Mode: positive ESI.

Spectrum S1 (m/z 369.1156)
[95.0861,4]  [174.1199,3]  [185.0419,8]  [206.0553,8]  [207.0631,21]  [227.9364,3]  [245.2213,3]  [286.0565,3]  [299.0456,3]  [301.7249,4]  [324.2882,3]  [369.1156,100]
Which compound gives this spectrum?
Likely formula C15H22O9 ([M+Na]+, ion C15H22NaO9+). Confidence 0.93. Retention 0.7 min.
Peak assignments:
  369.1156: C15H22NaO9+ (precursor)
  207.0631: C9H12NaO4+ (loss of C6H10O5)
  206.0553: C9H11NaO4+•
  185.0419: C6H10NaO5+ (loss of C9H12O4)
  95.0861: C7H11+
Candidates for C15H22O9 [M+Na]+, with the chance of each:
  COc1cc(COC2OC(CO)C(O)C(O)C2O)cc(OC)c1O: 17%
  COc1cc(CO)cc(CO)c1OC1OC(CO)C(O)C(O)C1O: 4%
  not listed: 79%

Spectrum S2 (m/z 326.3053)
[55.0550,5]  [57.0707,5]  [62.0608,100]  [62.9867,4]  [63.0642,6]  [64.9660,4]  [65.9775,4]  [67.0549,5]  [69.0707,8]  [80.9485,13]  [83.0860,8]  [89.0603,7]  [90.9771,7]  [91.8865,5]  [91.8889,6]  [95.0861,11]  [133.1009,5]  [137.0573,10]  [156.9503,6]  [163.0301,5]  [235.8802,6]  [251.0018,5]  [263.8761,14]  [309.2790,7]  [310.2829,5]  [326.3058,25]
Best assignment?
Fragments are those of a N-acylethanolamine. Mass fits NAE 18:1, C20H39NO2, as [M+H]+. Retention 6.3 min.
Peak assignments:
  326.3058: C20H40NO2+ (precursor)
  309.2790: C20H37O2+ (loss of NH3)
  133.1009: C10H13+ (loss of C10H27NO2)
  95.0861: C7H11+
  83.0860: C6H11+
  69.0707: C5H9+
  67.0549: C5H7+
  62.0608: C2H8NO+
  57.0707: C4H9+
  55.0550: C4H7+

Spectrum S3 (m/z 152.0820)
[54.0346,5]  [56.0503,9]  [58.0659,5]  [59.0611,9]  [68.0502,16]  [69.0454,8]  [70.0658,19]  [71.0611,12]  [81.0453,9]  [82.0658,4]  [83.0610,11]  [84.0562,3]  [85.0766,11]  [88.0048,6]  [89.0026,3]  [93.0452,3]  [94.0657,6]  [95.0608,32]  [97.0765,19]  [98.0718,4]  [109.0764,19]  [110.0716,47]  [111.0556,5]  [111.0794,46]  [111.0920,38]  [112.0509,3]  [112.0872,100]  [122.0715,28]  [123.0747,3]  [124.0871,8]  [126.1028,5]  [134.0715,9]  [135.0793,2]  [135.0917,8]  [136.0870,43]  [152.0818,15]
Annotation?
Ion formula C7H10N3O+; adduct and structure open. Confidence 1.00. Retention 7.9 min.
Peak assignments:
  152.0818: C7H10N3O+ (precursor)
  134.0715: C7H8N3+ (loss of H2O)
  124.0871: C6H10N3+ (loss of CO)
  122.0715: C6H8N3+ (loss of CH2O)
  111.0556: C5H7N2O+ (loss of C2H3N)
  110.0716: C5H8N3+ (loss of C2H2O)
  109.0764: C6H9N2+ (loss of HNCO)
  97.0765: C5H9N2+ (loss of C2HNO)
  95.0608: C5H7N2+ (loss of C2H3NO)
  94.0657: C6H8N+ (loss of CH2N2O)
  85.0766: C4H9N2+ (loss of C3HNO)
  83.0610: C4H7N2+ (loss of C3H3NO)
  82.0658: C5H8N+ (loss of C2H2N2O)
  81.0453: C4H5N2+ (loss of C3H5NO)
  71.0611: C3H7N2+ (loss of C4H3NO)
  70.0658: C4H8N+ (loss of C3H2N2O)
  69.0454: C3H5N2+ (loss of C4H5NO)
  68.0502: C4H6N+ (loss of C3H4N2O)
  59.0611: C2H7N2+ (loss of C5H3NO)
  58.0659: C3H8N+ (loss of C4H2N2O)
  56.0503: C3H6N+ (loss of C4H4N2O)
  54.0346: C3H4N+ (loss of C4H6N2O)

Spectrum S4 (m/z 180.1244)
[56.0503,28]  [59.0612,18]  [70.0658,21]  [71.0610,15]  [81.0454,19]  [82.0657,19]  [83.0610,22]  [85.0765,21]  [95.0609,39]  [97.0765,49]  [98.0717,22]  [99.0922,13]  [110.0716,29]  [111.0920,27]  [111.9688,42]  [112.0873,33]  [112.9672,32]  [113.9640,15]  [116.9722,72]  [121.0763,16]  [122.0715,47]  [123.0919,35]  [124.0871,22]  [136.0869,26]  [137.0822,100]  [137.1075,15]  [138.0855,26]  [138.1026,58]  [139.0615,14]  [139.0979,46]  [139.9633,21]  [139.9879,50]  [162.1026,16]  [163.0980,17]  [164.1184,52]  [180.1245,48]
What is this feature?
Ion formula C8H14N5+; adduct and structure open. Confidence 0.99. Retention 7.9 min.
Peak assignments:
  180.1245: C8H14N5+ (precursor)
  163.0980: C8H11N4+ (loss of NH3)
  139.0979: C6H11N4+ (loss of C2H3N)
  138.1026: C7H12N3+ (loss of CH2N2)
  137.0822: C6H9N4+ (loss of C2H5N)
  136.0869: C7H10N3+ (loss of CH4N2)
  124.0871: C6H10N3+ (loss of C2H4N2)
  123.0919: C7H11N2+ (loss of CH3N3)
  122.0715: C6H8N3+ (loss of C2H6N2)
  121.0763: C7H9N2+ (loss of CH5N3)
  112.0873: C5H10N3+ (loss of C3H4N2)
  111.0920: C6H11N2+ (loss of C2H3N3)
  110.0716: C5H8N3+ (loss of C3H6N2)
  99.0922: C5H11N2+ (loss of C3H3N3)
  98.0717: C4H8N3+ (loss of C4H6N2)
  97.0765: C5H9N2+ (loss of C3H5N3)
  95.0609: C5H7N2+ (loss of C3H7N3)
  85.0765: C4H9N2+ (loss of C4H5N3)
  83.0610: C4H7N2+ (loss of C4H7N3)
  82.0657: C5H8N+ (loss of C3H6N4)
  81.0454: C4H5N2+ (loss of C4H9N3)
  71.0610: C3H7N2+ (loss of C5H7N3)
  70.0658: C4H8N+ (loss of C4H6N4)
  59.0612: C2H7N2+ (loss of C6H7N3)
  56.0503: C3H6N+ (loss of C5H8N4)

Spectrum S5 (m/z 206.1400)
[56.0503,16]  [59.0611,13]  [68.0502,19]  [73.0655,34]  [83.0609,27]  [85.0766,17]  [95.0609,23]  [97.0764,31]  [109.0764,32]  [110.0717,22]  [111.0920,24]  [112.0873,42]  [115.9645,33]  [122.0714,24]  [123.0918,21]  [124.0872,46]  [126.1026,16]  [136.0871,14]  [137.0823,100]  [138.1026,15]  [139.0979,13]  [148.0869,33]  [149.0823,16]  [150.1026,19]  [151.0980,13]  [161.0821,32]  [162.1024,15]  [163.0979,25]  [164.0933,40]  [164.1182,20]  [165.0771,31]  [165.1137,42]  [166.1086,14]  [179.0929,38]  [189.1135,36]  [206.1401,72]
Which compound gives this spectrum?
Ion formula probably C10H16N5+. Confidence 0.59. Retention 8.1 min.
Peak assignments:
  206.1401: C10H16N5+ (precursor)
  189.1135: C10H13N4+ (loss of NH3)
  166.1086: C7H12N5+ (loss of C3H4)
  165.1137: C8H13N4+ (loss of C2H3N)
  164.1182: C9H14N3+ (loss of CH2N2)
  164.0933: C7H10N5+ (loss of C3H6)
  163.0979: C8H11N4+ (loss of C2H5N)
  162.1024: C9H12N3+ (loss of CH4N2)
  161.0821: C8H9N4+ (loss of C2H7N)
  151.0980: C7H11N4+ (loss of C3H5N)
  150.1026: C8H12N3+ (loss of C2H4N2)
  149.0823: C7H9N4+ (loss of C3H7N)
  148.0869: C8H10N3+ (loss of C2H6N2)
  139.0979: C6H11N4+ (loss of C4H5N)
  138.1026: C7H12N3+ (loss of C3H4N2)
  137.0823: C6H9N4+ (loss of C4H7N)
  136.0871: C7H10N3+ (loss of C3H6N2)
  126.1026: C6H12N3+ (loss of C4H4N2)
  124.0872: C6H10N3+ (loss of C4H6N2)
  123.0918: C7H11N2+ (loss of C3H5N3)
  122.0714: C6H8N3+ (loss of C4H8N2)
  112.0873: C5H10N3+ (loss of C5H6N2)
  111.0920: C6H11N2+ (loss of C4H5N3)
  110.0717: C5H8N3+ (loss of C5H8N2)
  109.0764: C6H9N2+ (loss of C4H7N3)
  97.0764: C5H9N2+ (loss of C5H7N3)
  95.0609: C5H7N2+ (loss of C5H9N3)
  85.0766: C4H9N2+ (loss of C6H7N3)
  83.0609: C4H7N2+ (loss of C6H9N3)
  68.0502: C4H6N+ (loss of C6H10N4)
  59.0611: C2H7N2+ (loss of C8H9N3)
  56.0503: C3H6N+ (loss of C7H10N4)

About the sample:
Organism: Homo sapiens
Instrument: Q Exactive
Study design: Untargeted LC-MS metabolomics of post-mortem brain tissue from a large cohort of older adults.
Material: brain tissue
Dataset: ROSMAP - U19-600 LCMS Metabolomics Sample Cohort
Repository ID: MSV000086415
